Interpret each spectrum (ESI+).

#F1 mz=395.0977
147.0443 -> 100 [C9H7O2+]
119.0496 -> 27 [C8H7O+]
91.0549 -> 12 [C7H7+]
109.0289 -> 7 [C6H5O2+]
81.0343 -> 5 [C5H5O+]
127.0393 -> 5 [C6H7O3+]
69.0344 -> 3
395.0980 -> 3 [precursor]
85.0291 -> 2
97.0290 -> 2
291.0865 -> 2
Annotation: Tentative composition C18H19O10+. Confidence 0.85. CE 27.5.

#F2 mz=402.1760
131.0494 -> 100 [C9H7O+]
293.1021 -> 23 [C15H17O6+]
103.0548 -> 19 [C8H7+]
69.0343 -> 4
132.0527 -> 2
Annotation: C18H28NO9+; most likely C18H24O9 as [M+NH4]+. No structure assigned. Confidence 0.99. CE 27.5.

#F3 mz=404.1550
91.0549 -> 100 [C7H7+]
193.0862 -> 47 [C11H13O3+]
211.0966 -> 14 [C11H15O4+]
242.0816 -> 14 [C14H12NO3+]
137.0599 -> 11 [C8H9O2+]
141.0184 -> 5 [C6H5O4+]
85.0292 -> 4 [C4H5O2+]
57.0344 -> 4 [C3H5O+]
Annotation: C17H26NO10+; most likely C17H22O10 as [M+NH4]+. No structure assigned. Likely class: Organooxygen compounds. Confidence 0.97. CE 27.5.
Possible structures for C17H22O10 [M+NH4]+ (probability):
O=C(Cc1ccccc1)OCC(CO)OC1OC(C(=O)O)C(O)C(O)C1O (in silico): 0.07
O=C(Cc1ccccc1)OCC(O)COC1OC(C(=O)O)C(O)C(O)C1O (in silico): 0.04
something else: 0.89

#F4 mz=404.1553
85.0291 -> 100 [C4H5O2+]
207.0654 -> 82 [C11H11O4+]
127.0393 -> 67 [C6H7O3+]
105.0188 -> 60 [C3H5O4+]
87.0084 -> 42 [C3H3O3+]
121.0652 -> 40 [C8H9O+]
69.0343 -> 36 [C4H5O+]
145.0499 -> 32 [C6H9O4+]
97.0290 -> 31 [C5H5O2+]
175.0394 -> 29 [C10H7O3+]
109.0288 -> 27 [C6H5O2+]
225.0760 -> 25 [C11H13O5+]
81.0341 -> 23 [C5H5O+]
231.0504 -> 21 [C9H11O7+]
147.0441 -> 19 [C9H7O2+]
119.0496 -> 17 [C8H7O+]
91.0549 -> 15 [C7H7+]
159.0291 -> 14 [C6H7O5+]
189.0391 -> 14 [C7H9O6+]
70.0659 -> 12
99.0445 -> 10 [C5H7O2+]
61.0291 -> 10 [C2H5O2+]
Annotation: The ion is C17H26NO10+. Confidence 1.00. CE 27.5.

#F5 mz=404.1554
91.0549 -> 100 [C7H7+]
193.0862 -> 50 [C11H13O3+]
211.0966 -> 19 [C11H15O4+]
242.0815 -> 14 [C14H12NO3+]
137.0598 -> 10 [C8H9O2+]
141.0180 -> 5 [C6H5O4+]
85.0291 -> 4
57.0345 -> 3
95.0132 -> 2
Annotation: C17H26NO10+; most likely C17H22O10 as [M+NH4]+. No structure assigned. Likely class: Organooxygen compounds. Confidence 0.97. CE 27.5.
Possible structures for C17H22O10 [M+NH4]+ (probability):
O=C(Cc1ccccc1)OCC(CO)OC1OC(C(=O)O)C(O)C(O)C1O (in silico): 0.07
O=C(Cc1ccccc1)OCC(O)COC1OC(C(=O)O)C(O)C(O)C1O (in silico): 0.04
something else: 0.89

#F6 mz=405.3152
405.3150 -> 100 [precursor]
95.0861 -> 33 [C7H11+]
145.1013 -> 33 [C11H13+]
119.0859 -> 32 [C9H11+]
187.1482 -> 31 [C14H19+]
107.0860 -> 31 [C8H11+]
185.1327 -> 29 [C14H17+]
105.0704 -> 28 [C8H9+]
171.1170 -> 26 [C13H15+]
81.0706 -> 25 [C6H9+]
93.0705 -> 23 [C7H9+]
131.0858 -> 22 [C10H11+]
143.0857 -> 21 [C11H11+]
157.1012 -> 21 [C12H13+]
159.1170 -> 17 [C12H15+]
121.1016 -> 17 [C9H13+]
173.1327 -> 17 [C13H17+]
199.1480 -> 15 [C15H19+]
91.0547 -> 15 [C7H7+]
147.1168 -> 14 [C11H15+]
213.1639 -> 14 [C16H21+]
201.1638 -> 14 [C15H21+]
Annotation: The ion is C29H41O+. Confidence 0.93. CE 27.5.

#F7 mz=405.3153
203.1432 -> 100 [C14H19O+]
405.3153 -> 77 [precursor]
119.0859 -> 37 [C9H11+]
133.1014 -> 36 [C10H13+]
95.0861 -> 34 [C7H11+]
161.0963 -> 32 [C11H13O+]
145.1013 -> 29 [C11H13+]
159.1170 -> 29 [C12H15+]
187.1482 -> 19 [C14H19+]
107.0860 -> 19 [C8H11+]
105.0703 -> 19 [C8H9+]
215.1796 -> 18 [C16H23+]
109.1016 -> 17 [C8H13+]
81.0706 -> 13 [C6H9+]
147.1170 -> 13 [C11H15+]
121.1016 -> 13 [C9H13+]
173.1329 -> 12 [C13H17+]
93.0704 -> 12 [C7H9+]
157.1014 -> 12 [C12H13+]
171.1169 -> 11 [C13H15+]
67.0550 -> 10 [C5H7+]
131.0857 -> 9 [C10H11+]
Annotation: Tentative composition C29H41O+. Confidence 0.80. CE 27.5.

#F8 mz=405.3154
405.3152 -> 100 [precursor]
145.1013 -> 86 [C11H13+]
199.1483 -> 69 [C15H19+]
185.1327 -> 59 [C14H17+]
119.0859 -> 57 [C9H11+]
187.1483 -> 55 [C14H19+]
159.1170 -> 48 [C12H15+]
173.1327 -> 43 [C13H17+]
157.1014 -> 41 [C12H13+]
107.0860 -> 38 [C8H11+]
95.0861 -> 38 [C7H11+]
105.0704 -> 36 [C8H9+]
171.1171 -> 34 [C13H15+]
121.1015 -> 32 [C9H13+]
131.0858 -> 32 [C10H11+]
201.1639 -> 32 [C15H21+]
133.1013 -> 30 [C10H13+]
93.0704 -> 26 [C7H9+]
183.1171 -> 24 [C14H15+]
81.0706 -> 24 [C6H9+]
205.1588 -> 21 [C14H21O+]
143.0858 -> 20 [C11H11+]
Annotation: The ion is C29H41O+. Confidence 0.93. CE 27.5.

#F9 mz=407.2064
133.1015 -> 100 [C10H13+]
119.0860 -> 96 [C9H11+]
175.1484 -> 90 [C13H19+]
95.0861 -> 84 [C7H11+]
187.1481 -> 75 [C14H19+]
121.1017 -> 68 [C9H13+]
407.2071 -> 65 [precursor]
105.0702 -> 64 [C8H9+]
285.1851 -> 63 [C19H25O2+]
107.0858 -> 58 [C8H11+]
69.0343 -> 54 [C4H5O+]
145.1013 -> 51 [C11H13+]
157.1013 -> 45 [C12H13+]
159.1172 -> 44 [C12H15+]
173.1329 -> 44 [C13H17+]
81.0706 -> 41 [C6H9+]
131.0856 -> 40 [C10H11+]
389.1960 -> 40 [C22H29O6+ loss of H2O]
171.1168 -> 39 [C13H15+]
147.1173 -> 37 [C11H15+]
303.1961 -> 36 [C19H27O3+]
93.0706 -> 34 [C7H9+]
Annotation: C22H31O7+; most likely C22H30O7 as [M+H]+. No structure assigned. Confidence 0.75. CE 27.5.

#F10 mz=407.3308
205.1589 -> 100 [C14H21O+]
407.3310 -> 94 [precursor]
201.1639 -> 88 [C15H21+]
119.0859 -> 73 [C9H11+]
187.1483 -> 69 [C14H19+]
145.1013 -> 66 [C11H13+]
95.0861 -> 59 [C7H11+]
107.0860 -> 59 [C8H11+]
121.1015 -> 55 [C9H13+]
159.1171 -> 46 [C12H15+]
105.0703 -> 41 [C8H9+]
131.0858 -> 37 [C10H11+]
133.1015 -> 35 [C10H13+]
173.1329 -> 34 [C13H17+]
177.1638 -> 34 [C13H21+]
175.1483 -> 33 [C13H19+]
163.1119 -> 32 [C11H15O+]
93.0705 -> 30 [C7H9+]
81.0706 -> 25 [C6H9+]
69.0707 -> 21 [C5H9+]
109.1016 -> 21 [C8H13+]
135.1169 -> 21 [C10H15+]
Annotation: The ion is C29H43O+. Confidence 0.97. CE 27.5.

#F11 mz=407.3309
407.3313 -> 100 [precursor]
187.1483 -> 75 [C14H19+]
119.0859 -> 65 [C9H11+]
95.0861 -> 53 [C7H11+]
145.1013 -> 50 [C11H13+]
201.1638 -> 49 [C15H21+]
107.0860 -> 40 [C8H11+]
105.0704 -> 38 [C8H9+]
121.1015 -> 35 [C9H13+]
159.1170 -> 33 [C12H15+]
131.0857 -> 33 [C10H11+]
81.0705 -> 31 [C6H9+]
133.1014 -> 31 [C10H13+]
93.0704 -> 28 [C7H9+]
173.1326 -> 28 [C13H17+]
109.1016 -> 25 [C8H13+]
67.0551 -> 19 [C5H7+]
91.0548 -> 19 [C7H7+]
147.1168 -> 18 [C11H15+]
171.1169 -> 18 [C13H15+]
135.1170 -> 17 [C10H15+]
185.1326 -> 17 [C14H17+]
Annotation: The ion is C29H43O+. Confidence 0.97. CE 27.5.

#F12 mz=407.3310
201.1639 -> 100 [C15H21+]
407.3316 -> 86 [precursor]
187.1484 -> 85 [C14H19+]
119.0859 -> 76 [C9H11+]
145.1013 -> 62 [C11H13+]
205.1589 -> 61 [C14H21O+]
107.0860 -> 56 [C8H11+]
95.0861 -> 50 [C7H11+]
121.1015 -> 44 [C9H13+]
159.1170 -> 41 [C12H15+]
133.1014 -> 38 [C10H13+]
131.0858 -> 36 [C10H11+]
173.1328 -> 33 [C13H17+]
105.0704 -> 33 [C8H9+]
93.0705 -> 29 [C7H9+]
81.0706 -> 29 [C6H9+]
175.1483 -> 27 [C13H19+]
177.1640 -> 25 [C13H21+]
109.1016 -> 24 [C8H13+]
147.1169 -> 21 [C11H15+]
213.1639 -> 19 [C16H21+]
189.1641 -> 18 [C14H21+]
Annotation: The ion is C29H43O+. Likely class: Prenol lipids. Confidence 0.95. CE 27.5.

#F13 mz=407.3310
407.3302 -> 100 [precursor]
119.0859 -> 84 [C9H11+]
187.1484 -> 79 [C14H19+]
201.1639 -> 63 [C15H21+]
95.0862 -> 55 [C7H11+]
107.0860 -> 52 [C8H11+]
159.1172 -> 52 [C12H15+]
145.1013 -> 47 [C11H13+]
131.0857 -> 47 [C10H11+]
133.1014 -> 45 [C10H13+]
109.1015 -> 44 [C8H13+]
105.0703 -> 41 [C8H9+]
173.1329 -> 39 [C13H17+]
93.0705 -> 38 [C7H9+]
121.1014 -> 37 [C9H13+]
185.1326 -> 36 [C14H17+]
81.0707 -> 35 [C6H9+]
157.1013 -> 33 [C12H13+]
199.1485 -> 32 [C15H19+]
135.1171 -> 30 [C10H15+]
213.1635 -> 30 [C16H21+]
171.1170 -> 30 [C13H15+]
Annotation: The ion is C29H43O+. Confidence 0.97. CE 27.5.

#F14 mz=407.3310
407.3313 -> 100 [precursor]
95.0861 -> 64 [C7H11+]
107.0860 -> 59 [C8H11+]
119.0859 -> 51 [C9H11+]
121.1015 -> 48 [C9H13+]
105.0704 -> 44 [C8H9+]
145.1014 -> 37 [C11H13+]
133.1014 -> 37 [C10H13+]
187.1483 -> 34 [C14H19+]
159.1171 -> 29 [C12H15+]
201.1641 -> 28 [C15H21+]
175.1482 -> 28 [C13H19+]
93.0705 -> 28 [C7H9+]
109.1016 -> 26 [C8H13+]
173.1328 -> 26 [C13H17+]
177.1639 -> 25 [C13H21+]
135.1170 -> 24 [C10H15+]
81.0706 -> 24 [C6H9+]
147.1170 -> 23 [C11H15+]
215.1798 -> 21 [C16H23+]
131.0857 -> 21 [C10H11+]
189.1641 -> 21 [C14H21+]
Annotation: The ion is C29H43O+. Likely class: Prenol lipids. Confidence 0.95. CE 27.5.

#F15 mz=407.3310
205.1588 -> 100 [C14H21O+]
201.1639 -> 96 [C15H21+]
119.0859 -> 85 [C9H11+]
187.1483 -> 76 [C14H19+]
407.3309 -> 74 [precursor]
145.1013 -> 68 [C11H13+]
107.0860 -> 59 [C8H11+]
95.0861 -> 58 [C7H11+]
159.1170 -> 56 [C12H15+]
121.1015 -> 54 [C9H13+]
173.1326 -> 53 [C13H17+]
131.0857 -> 42 [C10H11+]
133.1013 -> 39 [C10H13+]
105.0704 -> 35 [C8H9+]
93.0705 -> 30 [C7H9+]
177.1640 -> 30 [C13H21+]
175.1483 -> 27 [C13H19+]
109.1016 -> 26 [C8H13+]
81.0706 -> 26 [C6H9+]
147.1171 -> 21 [C11H15+]
189.1638 -> 21 [C14H21+]
69.0707 -> 20 [C5H9+]
Annotation: The ion is C29H43O+. Confidence 0.97. CE 27.5.

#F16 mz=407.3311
407.3337 -> 100 [precursor]
187.1485 -> 73 [C14H19+]
107.0860 -> 65 [C8H11+]
95.0862 -> 63 [C7H11+]
119.0858 -> 63 [C9H11+]
145.1014 -> 60 [C11H13+]
201.1639 -> 49 [C15H21+]
109.1017 -> 49 [C8H13+]
105.0704 -> 48 [C8H9+]
121.1015 -> 46 [C9H13+]
81.0707 -> 46 [C6H9+]
159.1171 -> 45 [C12H15+]
173.1327 -> 44 [C13H17+]
133.1013 -> 41 [C10H13+]
131.0858 -> 39 [C10H11+]
93.0706 -> 38 [C7H9+]
189.1643 -> 28 [C14H21+]
157.1014 -> 28 [C12H13+]
67.0551 -> 28 [C5H7+]
175.1486 -> 25 [C13H19+]
199.1481 -> 25 [C15H19+]
91.0548 -> 23 [C7H7+]
Annotation: The ion is C29H43O+. Likely class: Prenol lipids. Confidence 0.95. CE 27.5.

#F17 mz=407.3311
407.3312 -> 100 [precursor]
187.1483 -> 79 [C14H19+]
119.0859 -> 64 [C9H11+]
201.1640 -> 55 [C15H21+]
95.0861 -> 54 [C7H11+]
145.1013 -> 53 [C11H13+]
107.0860 -> 46 [C8H11+]
105.0704 -> 40 [C8H9+]
131.0857 -> 36 [C10H11+]
121.1015 -> 35 [C9H13+]
159.1169 -> 32 [C12H15+]
93.0705 -> 31 [C7H9+]
133.1014 -> 31 [C10H13+]
81.0706 -> 31 [C6H9+]
109.1016 -> 25 [C8H13+]
173.1327 -> 25 [C13H17+]
67.0551 -> 20 [C5H7+]
175.1484 -> 19 [C13H19+]
135.1170 -> 19 [C10H15+]
147.1171 -> 18 [C11H15+]
91.0548 -> 17 [C7H7+]
171.1172 -> 16 [C13H15+]
Annotation: The ion is C29H43O+. Confidence 0.97. CE 27.5.

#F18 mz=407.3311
407.3313 -> 100 [precursor]
187.1484 -> 81 [C14H19+]
95.0862 -> 64 [C7H11+]
107.0860 -> 56 [C8H11+]
105.0704 -> 53 [C8H9+]
145.1013 -> 48 [C11H13+]
173.1328 -> 48 [C13H17+]
81.0706 -> 44 [C6H9+]
119.0859 -> 43 [C9H11+]
131.0858 -> 38 [C10H11+]
93.0706 -> 37 [C7H9+]
109.1017 -> 35 [C8H13+]
133.1013 -> 32 [C10H13+]
121.1015 -> 31 [C9H13+]
189.1641 -> 30 [C14H21+]
159.1170 -> 29 [C12H15+]
213.1640 -> 27 [C16H21+]
175.1485 -> 26 [C13H19+]
163.1484 -> 25 [C12H19+]
201.1641 -> 24 [C15H21+]
389.3210 -> 24 [C29H41+ loss of H2O]
147.1169 -> 23 [C11H15+]
Annotation: The ion is C29H43O+. Confidence 0.97. CE 27.5.

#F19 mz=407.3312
407.3313 -> 100 [precursor]
187.1483 -> 72 [C14H19+]
95.0861 -> 71 [C7H11+]
107.0860 -> 63 [C8H11+]
105.0703 -> 62 [C8H9+]
119.0859 -> 61 [C9H11+]
145.1013 -> 54 [C11H13+]
173.1327 -> 46 [C13H17+]
81.0706 -> 46 [C6H9+]
93.0705 -> 42 [C7H9+]
109.1016 -> 36 [C8H13+]
131.0858 -> 35 [C10H11+]
133.1014 -> 35 [C10H13+]
121.1015 -> 32 [C9H13+]
159.1170 -> 30 [C12H15+]
189.1639 -> 25 [C14H21+]
213.1637 -> 25 [C16H21+]
201.1639 -> 24 [C15H21+]
389.3212 -> 22 [C29H41+ loss of H2O]
67.0551 -> 21 [C5H7+]
79.0550 -> 21 [C6H7+]
215.1795 -> 20 [C16H23+]
Annotation: The ion is C29H43O+. Likely class: Prenol lipids. Confidence 0.95. CE 27.5.

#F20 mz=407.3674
407.3683 -> 100 [precursor]
95.0862 -> 70 [C7H11+]
169.0263 -> 55
81.0707 -> 50 [C6H9+]
113.0004 -> 46
149.0236 -> 42
109.1016 -> 34 [C8H13+]
107.0860 -> 33 [C8H11+]
121.1014 -> 31 [C9H13+]
69.0707 -> 31 [C5H9+]
119.0858 -> 29 [C9H11+]
149.1329 -> 26 [C11H17+]
93.0705 -> 24 [C7H9+]
105.0703 -> 24 [C8H9+]
67.0551 -> 21 [C5H7+]
187.1483 -> 20 [C14H19+]
145.1013 -> 19 [C11H13+]
137.1327 -> 19 [C10H17+]
163.1483 -> 18 [C12H19+]
133.1015 -> 16 [C10H13+]
173.1326 -> 16 [C13H17+]
57.0709 -> 16 [C4H9+]
Annotation: The ion is C30H47+. Confidence 0.97. CE 27.5.

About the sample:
Species named by the depositors: Perilla frutescens
MS platform: Q Exactive
Dataset: Reference metabolome of Perilla frutescens, several tissues, redundant spectra removed
